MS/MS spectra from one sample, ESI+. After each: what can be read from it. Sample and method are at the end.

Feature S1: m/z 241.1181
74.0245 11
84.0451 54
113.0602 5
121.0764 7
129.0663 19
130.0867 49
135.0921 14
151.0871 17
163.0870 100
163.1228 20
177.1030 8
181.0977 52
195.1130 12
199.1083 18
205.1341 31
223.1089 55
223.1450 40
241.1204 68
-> Composition C11H17N2O4+; not identified further. RT = 6.7 min

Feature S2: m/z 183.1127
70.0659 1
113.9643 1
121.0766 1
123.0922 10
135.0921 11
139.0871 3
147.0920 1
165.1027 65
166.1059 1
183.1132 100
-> Composition C9H15N2O2+; not identified further. Possibly formed in the source. RT = 6.9 min

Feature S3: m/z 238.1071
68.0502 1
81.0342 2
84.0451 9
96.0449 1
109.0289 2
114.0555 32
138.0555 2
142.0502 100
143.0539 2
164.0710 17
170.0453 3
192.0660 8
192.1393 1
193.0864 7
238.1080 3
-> Composition C12H16NO4+; not identified further. RT = 6.7 min

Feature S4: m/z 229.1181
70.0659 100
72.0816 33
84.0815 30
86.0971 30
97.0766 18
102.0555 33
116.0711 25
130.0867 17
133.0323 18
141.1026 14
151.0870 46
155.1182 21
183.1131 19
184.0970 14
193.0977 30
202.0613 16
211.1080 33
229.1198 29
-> Composition C10H17N2O4+; not identified further. RT = 6.7 min

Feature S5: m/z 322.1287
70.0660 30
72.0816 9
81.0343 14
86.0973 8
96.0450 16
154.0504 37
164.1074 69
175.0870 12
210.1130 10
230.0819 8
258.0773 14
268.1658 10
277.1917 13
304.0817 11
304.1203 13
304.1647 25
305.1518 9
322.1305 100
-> Composition C16H20NO6+; not identified further. RT = 6.8 min

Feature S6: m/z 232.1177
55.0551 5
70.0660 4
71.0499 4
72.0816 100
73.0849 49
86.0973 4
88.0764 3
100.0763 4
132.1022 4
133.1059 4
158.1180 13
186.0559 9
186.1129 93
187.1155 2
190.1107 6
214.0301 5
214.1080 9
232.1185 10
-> Ion C10H18NO5+, likely [M+H]+ of C10H17NO5; structure open. RT = 6.7 min

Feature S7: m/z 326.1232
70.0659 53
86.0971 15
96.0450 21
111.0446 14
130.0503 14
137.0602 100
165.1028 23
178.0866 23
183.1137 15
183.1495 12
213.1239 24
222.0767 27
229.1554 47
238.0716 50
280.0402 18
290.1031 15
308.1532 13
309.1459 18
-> Ion C15H20NO7+, likely [M+H]+ of C15H19NO7; structure open. RT = 6.7 min

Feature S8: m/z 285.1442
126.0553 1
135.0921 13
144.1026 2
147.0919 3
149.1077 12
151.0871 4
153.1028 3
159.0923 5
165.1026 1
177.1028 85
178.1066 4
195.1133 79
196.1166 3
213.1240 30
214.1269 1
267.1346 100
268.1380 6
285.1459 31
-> Composition C13H21N2O5+; not identified further. RT = 6.9 min

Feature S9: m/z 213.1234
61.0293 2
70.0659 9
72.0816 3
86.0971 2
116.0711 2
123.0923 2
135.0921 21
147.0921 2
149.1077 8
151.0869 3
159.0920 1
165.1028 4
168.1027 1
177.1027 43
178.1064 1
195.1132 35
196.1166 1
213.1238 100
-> Composition C10H17N2O3+; not identified further. Possibly formed in the source. RT = 6.6 min

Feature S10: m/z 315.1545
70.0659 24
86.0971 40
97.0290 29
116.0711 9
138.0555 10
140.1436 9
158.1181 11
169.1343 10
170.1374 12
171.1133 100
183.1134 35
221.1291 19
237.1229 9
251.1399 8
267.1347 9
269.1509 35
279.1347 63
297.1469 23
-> Composition C14H23N2O6+; not identified further. RT = 6.7 min

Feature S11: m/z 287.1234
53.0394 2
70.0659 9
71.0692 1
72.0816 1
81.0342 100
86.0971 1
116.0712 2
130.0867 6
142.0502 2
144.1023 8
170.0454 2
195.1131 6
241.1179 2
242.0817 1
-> Composition C12H19N2O6+; not identified further. RT = 6.7 min

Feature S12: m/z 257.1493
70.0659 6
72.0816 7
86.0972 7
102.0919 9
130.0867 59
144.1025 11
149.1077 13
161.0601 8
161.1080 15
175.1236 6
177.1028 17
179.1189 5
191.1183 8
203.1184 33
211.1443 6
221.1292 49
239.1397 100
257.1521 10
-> Composition C12H21N2O4+; not identified further. This ion alone may not settle the call. RT = 6.6 min

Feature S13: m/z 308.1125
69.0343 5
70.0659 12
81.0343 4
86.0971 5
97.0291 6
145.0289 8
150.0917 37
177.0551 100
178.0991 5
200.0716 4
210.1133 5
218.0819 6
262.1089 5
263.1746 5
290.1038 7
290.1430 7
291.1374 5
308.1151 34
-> Composition C15H18NO6+; not identified further. RT = 6.6 min

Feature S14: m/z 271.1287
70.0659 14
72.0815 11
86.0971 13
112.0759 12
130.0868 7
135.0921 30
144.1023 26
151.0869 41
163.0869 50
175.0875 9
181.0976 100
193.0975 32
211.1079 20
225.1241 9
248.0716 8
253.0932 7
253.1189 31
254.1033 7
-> Ion C12H19N2O5+, likely [M+H]+ of C12H18N2O5; structure open. RT = 6.8 min

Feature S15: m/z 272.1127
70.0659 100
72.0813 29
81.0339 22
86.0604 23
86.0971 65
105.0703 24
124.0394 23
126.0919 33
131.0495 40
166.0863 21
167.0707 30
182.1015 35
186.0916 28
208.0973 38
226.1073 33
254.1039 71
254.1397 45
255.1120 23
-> Ion C12H18NO6+, likely [M+H]+ of C12H17NO6; structure open. RT = 6.8 min

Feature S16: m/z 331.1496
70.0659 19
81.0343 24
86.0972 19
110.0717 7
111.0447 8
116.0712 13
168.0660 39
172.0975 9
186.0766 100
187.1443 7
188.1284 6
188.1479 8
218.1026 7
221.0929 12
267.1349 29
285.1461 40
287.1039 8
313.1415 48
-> Ion formula probably C14H23N2O7+. Possibly formed in the source. RT = 6.7 min

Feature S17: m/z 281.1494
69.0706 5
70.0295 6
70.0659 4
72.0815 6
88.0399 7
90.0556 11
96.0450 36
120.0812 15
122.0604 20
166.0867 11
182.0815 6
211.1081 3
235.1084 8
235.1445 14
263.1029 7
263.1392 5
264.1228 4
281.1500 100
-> Composition C14H21N2O4+; not identified further. RT = 6.7 min

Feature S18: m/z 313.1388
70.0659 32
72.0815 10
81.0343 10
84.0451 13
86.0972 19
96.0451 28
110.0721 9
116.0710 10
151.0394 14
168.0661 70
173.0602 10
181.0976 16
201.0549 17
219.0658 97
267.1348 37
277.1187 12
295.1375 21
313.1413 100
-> Ion formula probably C14H21N2O6+. This ion alone may not settle the call. RT = 6.7 min

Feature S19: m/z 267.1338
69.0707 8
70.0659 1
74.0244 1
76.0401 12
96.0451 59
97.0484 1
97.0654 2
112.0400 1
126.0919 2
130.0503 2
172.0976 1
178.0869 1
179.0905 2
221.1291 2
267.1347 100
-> Ion formula probably C13H19N2O4+. Class: Carboxylic acids and derivatives. RT = 6.7 min

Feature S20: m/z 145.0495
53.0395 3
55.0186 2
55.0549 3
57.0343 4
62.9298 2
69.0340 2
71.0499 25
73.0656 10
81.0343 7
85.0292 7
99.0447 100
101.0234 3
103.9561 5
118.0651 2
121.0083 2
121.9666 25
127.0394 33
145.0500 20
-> Composition C6H9O4+; not identified further. RT = 6.6 min

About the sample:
Source given for the study: cereal vinegar sediment (food)
Instrument: Q Exactive HF-X
Study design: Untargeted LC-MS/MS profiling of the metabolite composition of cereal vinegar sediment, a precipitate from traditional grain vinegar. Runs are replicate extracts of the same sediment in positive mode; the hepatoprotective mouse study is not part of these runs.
Material: cereal vinegar sediment
Extract: 80% methanol
Method: positive mode, HSS T3, Q Exactive HF-X
Project: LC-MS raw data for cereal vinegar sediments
